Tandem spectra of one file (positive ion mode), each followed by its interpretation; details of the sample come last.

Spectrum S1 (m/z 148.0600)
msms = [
    (56.050, 2.0),
    (84.044, 100.0, "C4H6NO+ (loss of CH2O2 + H2O)"),
    (84.081, 35.1),
    (85.011, 3.8),
    (85.048, 4.0),
    (88.039, 4.8, "C3H6NO2+ (loss of C2H4O2)"),
    (89.940, 3.8),
    (91.054, 6.7),
    (101.115, 5.2),
    (102.055, 20.1, "C4H8NO2+ (loss of CH2O2)"),
    (107.950, 6.9),
    (119.049, 28.0),
    (120.052, 5.3),
    (125.961, 5.5),
    (130.029, 5.2),
    (130.050, 28.7, "C5H8NO3+ (loss of H2O)"),
    (130.086, 9.2),
    (130.966, 8.7),
    (148.060, 3.9, "precursor")
]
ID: C5H9NO4, seen as [M+H]+; assigned to glutamic acid, NC(CCC(=O)O)C(=O)O. Likely class: Carboxylic acids and derivatives. (p = 0.92). Elutes at 0.4 min.
Possible structures for C5H9NO4 [M+H]+ (probability): 0.92 glutamic acid, NC(CCC(=O)O)C(=O)O; 0.08 not listed

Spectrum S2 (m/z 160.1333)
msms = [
    (55.055, 7.9, "C4H7+"),
    (56.965, 15.3),
    (60.081, 20.2, "C3H10N+"),
    (70.065, 3.9, "C4H8N+ (loss of C4H10O2)"),
    (72.081, 4.0, "C4H10N+ (loss of C4H8O2)"),
    (72.937, 1.6),
    (83.049, 4.4, "C5H7O+ (loss of C3H11NO)"),
    (84.960, 59.0),
    (101.060, 45.8, "C5H9O2+ (loss of C3H9N)"),
    (102.063, 1.6),
    (102.970, 12.6),
    (113.071, 1.6),
    (113.964, 3.5),
    (114.092, 1.5),
    (114.128, 70.4, "C7H16N+ (loss of CH2O2)"),
    (115.006, 2.0),
    (115.055, 2.6),
    (115.131, 1.7),
    (120.981, 2.0),
    (132.081, 6.5),
    (133.017, 9.6),
    (151.028, 6.3),
    (160.133, 100.0, "precursor")
]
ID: Composition C8H18NO2+; not identified further. (p = 1.00). Elutes at 0.4 min.

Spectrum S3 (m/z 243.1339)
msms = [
    (70.065, 2.3),
    (83.060, 26.9, "C4H7N2+"),
    (84.044, 60.7, "C4H6NO+"),
    (84.081, 5.6, "C5H10N+"),
    (86.096, 100.0, "C5H12N+"),
    (87.055, 2.7),
    (129.066, 9.1, "C5H9N2O2+"),
    (132.102, 60.4, "C6H14NO2+"),
    (141.066, 5.4, "C6H9N2O2+"),
    (196.144, 5.7),
    (197.128, 50.1, "C10H17N2O2+ (loss of CH2O2)"),
    (243.134, 7.3, "precursor")
]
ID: Composition C11H19N2O4+; not identified further. Likely class: Carboxylic acids and derivatives. (p = 1.00). Elutes at 0.6 min.

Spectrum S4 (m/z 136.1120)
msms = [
    (50.976, 0.8),
    (56.965, 0.9),
    (57.977, 0.8),
    (76.933, 1.4),
    (90.947, 1.1),
    (91.054, 26.2, "C7H7+ (loss of C2H7N)"),
    (107.049, 1.4),
    (109.065, 1.3),
    (110.035, 1.2),
    (117.958, 1.3),
    (119.049, 11.1),
    (121.089, 7.0, "C8H11N+•"),
    (126.046, 1.1),
    (126.869, 1.0),
    (136.112, 100.0, "precursor")
]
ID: Composition C9H14N+; not identified further. (p = 1.00). Elutes at 0.6 min.

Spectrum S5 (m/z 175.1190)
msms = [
    (60.056, 63.8),
    (70.065, 100.0, "C4H8N+"),
    (71.069, 2.8),
    (72.081, 6.0, "C4H10N+"),
    (86.993, 2.3),
    (87.044, 4.1),
    (98.060, 4.9),
    (112.076, 2.0),
    (112.087, 9.5, "C5H10N3+ (loss of CH5NO2)"),
    (116.070, 69.4, "C5H10NO2+ (piece *CCCC(N)C(=O)O)"),
    (117.074, 2.0),
    (130.097, 23.9, "C5H12N3O+ (loss of CH3NO)"),
    (134.019, 6.9),
    (157.108, 3.7, "C6H13N4O+ (loss of H2O)"),
    (158.092, 21.9, "C6H12N3O2+ (loss of NH3)"),
    (175.119, 71.5, "precursor")
]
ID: Putatively Arginine (C6H14N4O2, [M+H]+): N=C(N)NCCCC(N)C(=O)O. Class: Organic acids and derivatives / Carboxylic acids and derivatives. Elutes at 0.3 min.

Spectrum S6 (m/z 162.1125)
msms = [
    (60.081, 24.3, "C3H10N+"),
    (61.085, 0.8),
    (84.960, 1.3),
    (85.028, 7.4, "C4H5O2+ (loss of C3H11NO)"),
    (101.060, 0.8),
    (102.063, 1.0),
    (102.091, 7.8, "C5H12NO+ (loss of C2H4O2)"),
    (103.039, 30.1, "C4H7O3+ (loss of C3H9N)"),
    (117.039, 0.6),
    (145.034, 2.3),
    (162.112, 100.0, "precursor")
]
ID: Composition C7H16NO3+; not identified further. (p = 1.00). Elutes at 0.3 min.

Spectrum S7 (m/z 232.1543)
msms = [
    (60.081, 9.2, "C3H10N+"),
    (74.060, 15.9, "C3H8NO+"),
    (85.028, 100.0, "C4H5O2+"),
    (86.096, 7.4, "C5H12N+"),
    (132.102, 4.5, "C6H14NO2+"),
    (173.081, 14.9, "C8H13O4+ (loss of C3H9N)"),
    (232.154, 30.1, "precursor")
]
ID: acylcarnitine; CAR 4:0; C11H21NO4; [M+H]+. The spectrum gives chain length, not branching or attachment site. Elutes at 0.7 min.

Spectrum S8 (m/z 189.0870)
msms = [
    (59.052, 4.8),
    (60.045, 25.5, "C2H6NO+"),
    (70.065, 5.9, "C4H8N+"),
    (72.045, 4.1, "C3H6NO+"),
    (72.081, 8.8, "C4H10N+"),
    (74.060, 11.2, "C3H8NO+"),
    (86.097, 20.1, "C5H12N+"),
    (98.060, 27.6, "C5H8NO+ (loss of C2H5NO3)"),
    (102.134, 4.4),
    (116.071, 100.0, "C5H10NO2+ (loss of C2H3NO2)"),
    (143.081, 6.4, "C6H11N2O2+ (loss of CH2O2)"),
    (161.092, 6.8, "C6H13N2O3+ (loss of CO)"),
    (162.054, 5.1)
]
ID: Composition C7H13N2O4+; not identified further. (p = 0.99). Elutes at 0.8 min.

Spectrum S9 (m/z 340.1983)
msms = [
    (70.065, 17.1, "C4H8N+"),
    (84.081, 21.0, "C5H10N+"),
    (110.071, 100.0, "C5H8N3+"),
    (129.102, 4.4, "C6H13N2O+"),
    (136.087, 15.4, "C7H10N3+"),
    (138.067, 5.9, "C6H8N3O+"),
    (156.076, 14.6, "C6H10N3O2+"),
    (164.082, 4.2, "C8H10N3O+"),
    (166.061, 25.1, "C7H8N3O2+"),
    (181.109, 35.6, "C8H13N4O+"),
    (192.076, 48.4, "C9H10N3O2+"),
    (209.103, 90.9, "C9H13N4O2+"),
    (210.106, 5.5),
    (227.115, 6.2),
    (269.161, 15.3, "C12H21N4O3+ (loss of C3H5NO)"),
    (312.703, 4.5),
    (340.198, 23.1, "precursor")
]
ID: Likely formula C15H25N5O4 ([M+H]+, ion C15H26N5O4+). Likely class: Polypeptides. (p = 0.98). Elutes at 0.4 min.
Possible structures for C15H25N5O4 [M+H]+ (probability): 0.14 CCC(C)C(NC(=O)C(Cc1cnc[nH]1)NC(=O)C(C)N)C(=O)O; 0.13 CC(C)CC(NC(=O)C(Cc1cnc[nH]1)NC(=O)C(C)N)C(=O)O; 0.73 not listed

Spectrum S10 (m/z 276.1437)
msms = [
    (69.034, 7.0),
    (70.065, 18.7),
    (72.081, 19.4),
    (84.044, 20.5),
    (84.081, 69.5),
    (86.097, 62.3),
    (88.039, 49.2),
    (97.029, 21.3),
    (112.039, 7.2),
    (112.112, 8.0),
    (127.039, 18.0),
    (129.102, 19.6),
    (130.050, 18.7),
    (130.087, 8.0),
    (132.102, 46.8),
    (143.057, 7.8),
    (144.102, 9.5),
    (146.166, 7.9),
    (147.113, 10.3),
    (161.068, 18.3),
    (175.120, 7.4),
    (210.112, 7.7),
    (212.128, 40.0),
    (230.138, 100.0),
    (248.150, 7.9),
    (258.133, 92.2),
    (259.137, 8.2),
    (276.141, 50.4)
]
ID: Not annotated. Elutes at 0.4 min.

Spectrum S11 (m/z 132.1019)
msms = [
    (56.965, 4.3),
    (61.011, 3.1),
    (72.937, 30.9),
    (74.024, 2.7),
    (86.096, 92.6, "C5H12N+ (loss of CH2O2)"),
    (87.026, 4.9),
    (87.055, 5.3),
    (87.100, 2.9),
    (90.055, 100.0, "C3H8NO2+ (loss of C3H6)"),
    (90.903, 8.1),
    (90.948, 11.7),
    (113.964, 16.3),
    (114.066, 2.1),
    (132.102, 2.4, "precursor")
]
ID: Likely formula C6H13NO2 ([M+H]+, ion C6H14NO2+). Likely class: Carboxylic acids and derivatives. (p = 0.99). Elutes at 0.4 min.
Possible structures for C6H13NO2 [M+H]+ (probability): 0.13 2-(propan-2-ylamino)propanoic acid, CC(C)NC(C)C(=O)O; 0.07 Leucine, CC(C)CC(N)C(=O)O; 0.80 not listed

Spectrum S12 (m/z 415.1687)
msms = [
    (70.065, 9.1, "C4H8N+"),
    (84.081, 8.6, "C5H10N+"),
    (129.102, 5.2, "C6H13N2O+"),
    (161.991, 4.5),
    (210.073, 10.0, "C8H13NNaO4+"),
    (228.084, 79.6, "C8H15NNaO5+"),
    (288.728, 4.0),
    (299.982, 4.3),
    (415.169, 100.0, "precursor")
]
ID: Likely formula C16H28N2O9 ([M+Na]+, ion C16H28N2NaO9+). Likely class: Organooxygen compounds. (p = 0.98). Elutes at 0.4 min.
Possible structures for C16H28N2O9 [M+Na]+ (probability): 0.24 alpha-FucpNAc-(1->3)-FucpNAc, CC(=O)NC1C(OC2C(O)C(C)OC(O)C2NC(C)=O)OC(C)C(O)C1O; 0.07 CC(=O)NC1C(C)OC(OC2C(O)C(O)OC(C)C2NC(C)=O)C(O)C1O; 0.03 CC(=O)NC1CC(O)C(CO)OC1OC1C(CO)OCC(NC(C)=O)C1O; 0.66 not listed

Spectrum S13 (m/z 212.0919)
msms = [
    (69.070, 74.7, "C5H9+"),
    (70.065, 9.2, "C4H8N+"),
    (72.081, 9.9, "C4H10N+"),
    (73.065, 4.5, "C4H9O+"),
    (86.096, 21.9),
    (98.023, 19.5, "C4H4NO2+"),
    (107.049, 4.0, "C7H7O+"),
    (110.024, 100.0, "C5H4NO2+"),
    (113.107, 4.7),
    (124.039, 5.3, "C6H6NO2+ (loss of C4H8O2)"),
    (139.998, 5.4),
    (141.101, 4.8),
    (166.086, 57.4, "C9H12NO2+ (loss of CH2O2)"),
    (212.091, 4.8, "precursor")
]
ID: Likely formula C10H13NO4 ([M+H]+, ion C10H14NO4+). Likely class: Carboxylic acids and derivatives. (p = 0.98). Elutes at 0.6 min.
Possible structures for C10H13NO4 [M+H]+ (probability): 0.18 2-(2,5-dioxopyrrol-1-yl)-4-methylpentanoic acid, CC(C)CC(C(=O)O)N1C(=O)C=CC1=O; 0.08 2-(2,5-dioxopyrrol-1-yl)-3-methylpentanoic acid, CCC(C)C(C(=O)O)N1C(=O)C=CC1=O; 0.74 not listed

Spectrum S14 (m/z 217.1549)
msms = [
    (55.054, 4.8, "C4H7+"),
    (56.050, 4.5, "C3H6N+"),
    (70.065, 25.2, "C4H8N+"),
    (72.081, 100.0, "C4H10N+"),
    (74.060, 6.8, "C3H8NO+"),
    (84.044, 8.1, "C4H6NO+"),
    (84.081, 29.7, "C5H10N+"),
    (85.028, 34.3, "C4H5O2+"),
    (129.102, 12.7, "C6H13N2O+ (loss of C4H8O2)"),
    (157.026, 46.7)
]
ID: Likely formula C10H20N2O3 ([M+H]+, ion C10H21N2O3+). Likely class: Carboxylic acids and derivatives. (p = 0.96). Elutes at 0.5 min.
Possible structures for C10H20N2O3 [M+H]+ (probability): 0.18 Valylvaline, CC(C)C(N)C(=O)NC(C(=O)O)C(C)C; 0.04 2-(2-aminopentanoylamino)-3-methylbutanoic acid, CCCC(N)C(=O)NC(C(=O)O)C(C)C; 0.78 not listed

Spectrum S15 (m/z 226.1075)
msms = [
    (55.055, 4.9, "C4H7+"),
    (56.976, 0.9),
    (71.886, 1.1),
    (82.065, 11.8, "C5H8N+"),
    (84.044, 1.6, "C4H6NO+"),
    (86.097, 1.4, "C5H12N+"),
    (90.977, 2.3),
    (97.028, 1.5, "C5H5O2+"),
    (100.076, 1.8, "C5H10NO+"),
    (101.059, 6.0, "C5H9O2+"),
    (126.055, 19.0, "C6H8NO2+"),
    (127.039, 4.6, "C6H7O3+ (loss of C5H9NO)"),
    (129.065, 1.6),
    (157.061, 12.2),
    (166.087, 1.9, "C9H12NO2+ (loss of C2H4O2)"),
    (208.097, 12.1, "C11H14NO3+ (loss of H2O)"),
    (226.107, 100.0, "precursor")
]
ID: Composition C11H16NO4+; not identified further. (p = 0.98). Elutes at 0.6 min.

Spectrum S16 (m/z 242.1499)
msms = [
    (83.060, 100.0, "C4H7N2+"),
    (84.044, 18.6, "C4H6NO+"),
    (86.096, 28.4, "C5H12N+"),
    (129.066, 6.4, "C5H9N2O2+"),
    (129.102, 4.6, "C6H13N2O+"),
    (132.102, 15.1, "C6H14NO2+"),
    (196.144, 23.8, "C10H18N3O+ (loss of CH2O2)"),
    (197.129, 13.9, "C10H17N2O2+ (loss of CH3NO)"),
    (197.145, 2.2),
    (242.150, 71.6, "precursor")
]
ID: Composition C11H20N3O3+; not identified further. Likely class: Carboxylic acids and derivatives. (p = 0.99). Elutes at 0.6 min.

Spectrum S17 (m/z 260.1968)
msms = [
    (84.045, 2.2),
    (84.081, 100.0, "C5H10N+"),
    (85.084, 2.9),
    (86.096, 19.6, "C5H12N+"),
    (101.107, 3.2),
    (129.102, 28.4, "C6H13N2O+"),
    (130.050, 8.2, "C5H8NO3+"),
    (130.086, 9.9, "C6H12NO2+"),
    (147.076, 12.7, "C5H11N2O3+"),
    (147.113, 20.8, "C6H15N2O2+"),
    (242.187, 2.3),
    (243.170, 10.0, "C12H23N2O3+ (loss of NH3)"),
    (260.196, 22.2, "precursor")
]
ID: H-Lys-Leu-OH, CC(C)CC(NC(=O)C(N)CCCCN)C(=O)O or a close isomer (C12H25N3O3, [M+H]+). Likely class: Carboxylic acids and derivatives. (p = 0.94). Elutes at 0.4 min.
Possible structures for C12H25N3O3 [M+H]+ (probability): 0.46 H-Lys-Leu-OH, CC(C)CC(NC(=O)C(N)CCCCN)C(=O)O; 0.04 Lysyl-Isoleucine, CCC(C)C(NC(=O)C(N)CCCCN)C(=O)O; 0.50 not listed

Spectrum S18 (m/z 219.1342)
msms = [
    (60.045, 100.0, "C2H6NO+"),
    (60.072, 5.4),
    (60.075, 5.6),
    (84.081, 7.0),
    (86.096, 81.8, "C5H12N+"),
    (90.055, 11.1, "C3H8NO2+"),
    (92.889, 6.5),
    (112.991, 8.2),
    (132.102, 89.6, "C6H14NO2+ (loss of C3H5NO2)"),
    (168.027, 6.5),
    (173.128, 68.3, "C8H17N2O2+ (loss of CH2O2)"),
    (176.070, 8.6),
    (191.059, 8.6),
    (219.134, 11.9, "precursor")
]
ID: Serylleucine, C9H18N2O4, [M+H]+, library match (level 2). SMILES CC(C)CC(NC(=O)C(N)CO)C(=O)O A positional isomer or stereoisomer could give the same spectrum. (Organic acids and derivatives > Carboxylic acids and derivatives). Elutes at 0.6 min.

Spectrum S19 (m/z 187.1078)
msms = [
    (58.066, 5.3, "C3H8N+"),
    (70.065, 89.0, "C4H8N+"),
    (72.081, 37.9, "C4H10N+"),
    (73.040, 6.4, "C2H5N2O+"),
    (74.060, 8.1, "C3H8NO+"),
    (77.994, 5.8),
    (84.045, 10.2, "C4H6NO+"),
    (84.081, 13.8, "C5H10N+"),
    (85.040, 33.3, "C3H5N2O+"),
    (86.060, 7.3, "C4H8NO+"),
    (86.096, 51.0, "C5H12N+"),
    (88.022, 49.0),
    (101.071, 43.1, "C4H9N2O+ (loss of C4H6O2)"),
    (102.054, 6.2, "C4H8NO2+ (loss of C4H7NO)"),
    (113.107, 100.0, "C6H13N2+ (loss of C2H2O3)"),
    (141.067, 6.1, "C6H9N2O2+ (loss of C2H6O)"),
    (141.102, 72.1, "C7H13N2O+ (loss of CH2O2)"),
    (142.122, 15.1),
    (143.117, 8.1, "C7H15N2O+ (loss of CO2)"),
    (187.108, 11.8, "precursor")
]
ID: Composition C8H15N2O3+; not identified further. Likely class: Carboxylic acids and derivatives. (p = 0.99). Elutes at 0.6 min.

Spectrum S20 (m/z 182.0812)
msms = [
    (91.054, 8.6, "C7H7+ (loss of C2H5NO3)"),
    (95.049, 4.6, "C6H7O+ (loss of C3H5NO2)"),
    (119.049, 24.6, "C8H7O+ (loss of CH5NO2)"),
    (123.044, 34.9, "C7H7O2+ (loss of C2H5NO)"),
    (136.076, 100.0, "C8H10NO+ (loss of CH2O2)"),
    (137.079, 4.6),
    (147.044, 17.6, "C9H7O2+ (loss of H2O + NH3)"),
    (159.013, 4.6),
    (165.055, 37.4, "C9H9O3+ (loss of NH3)"),
    (182.080, 7.1, "precursor")
]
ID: Neutral formula C9H11NO3 ([M+H]+); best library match Tyrosine, SMILES c1cc(CC(N)C(=O)O)ccc1O. Compound class: Organic acids and derivatives / Carboxylic acids and derivatives. Elutes at 0.4 min.

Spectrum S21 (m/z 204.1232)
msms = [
    (60.081, 15.5, "C3H10N+"),
    (70.065, 3.1),
    (84.044, 2.4),
    (84.081, 5.9, "C5H10N+"),
    (85.028, 100.0, "C4H5O2+"),
    (86.032, 2.2),
    (86.097, 6.8, "C5H12N+"),
    (102.037, 12.2),
    (102.055, 7.6, "C4H8NO2+"),
    (112.112, 12.6, "C7H14N+ (loss of C2H4O4)"),
    (116.016, 2.2),
    (129.102, 2.8),
    (129.139, 11.3),
    (138.054, 2.4),
    (144.102, 2.9),
    (145.049, 15.1, "C6H9O4+ (loss of C3H9N)"),
    (204.123, 38.1, "precursor")
]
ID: Composition C9H18NO4+; not identified further. (p = 1.00). Elutes at 0.4 min.

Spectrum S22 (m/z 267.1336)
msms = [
    (56.050, 7.1, "C3H6N+"),
    (74.060, 100.0, "C3H8NO+"),
    (78.994, 5.2),
    (107.011, 5.8),
    (120.081, 31.3, "C8H10N+ phenylalanine immonium"),
    (166.086, 58.2, "C9H12NO2+ (piece *NC(Cc1ccccc1)C(=O)O)"),
    (171.017, 5.0),
    (221.126, 5.6)
]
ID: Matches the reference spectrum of H-Thr-Phe-OH. Formula C13H18N2O4, ion [M+H]+, structure NC(C(=O)NC(Cc1ccccc1)C(=O)O)C(C)O. (Organic acids and derivatives > Carboxylic acids and derivatives). Elutes at 0.9 min.

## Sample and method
Species: Rattus
Instrument: Q Exactive
Preparation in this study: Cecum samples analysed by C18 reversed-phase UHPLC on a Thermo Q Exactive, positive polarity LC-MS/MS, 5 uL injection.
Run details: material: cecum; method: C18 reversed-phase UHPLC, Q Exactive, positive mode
Data set: SEED - Rat Cecum
